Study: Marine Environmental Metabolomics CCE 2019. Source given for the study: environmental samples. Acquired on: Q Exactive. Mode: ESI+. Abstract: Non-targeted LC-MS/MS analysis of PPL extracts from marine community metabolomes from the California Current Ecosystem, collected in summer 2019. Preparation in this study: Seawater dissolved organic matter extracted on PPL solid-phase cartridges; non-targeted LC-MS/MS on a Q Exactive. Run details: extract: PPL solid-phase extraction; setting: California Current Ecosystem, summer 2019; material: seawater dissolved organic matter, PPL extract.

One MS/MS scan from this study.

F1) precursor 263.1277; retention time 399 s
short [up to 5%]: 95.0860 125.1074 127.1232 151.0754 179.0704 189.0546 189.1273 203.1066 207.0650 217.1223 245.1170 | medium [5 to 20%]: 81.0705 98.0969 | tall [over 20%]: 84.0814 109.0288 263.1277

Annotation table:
F1 (263.1277): Precursor ion composition C15H19O4+; no structure assigned.
Assigned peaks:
- m/z 263.1277 precursor
- m/z 217.1223 C14H17O2+ (CH2O2 lost)
- m/z 109.0288 C6H5O2+
- m/z 81.0705 C6H9+
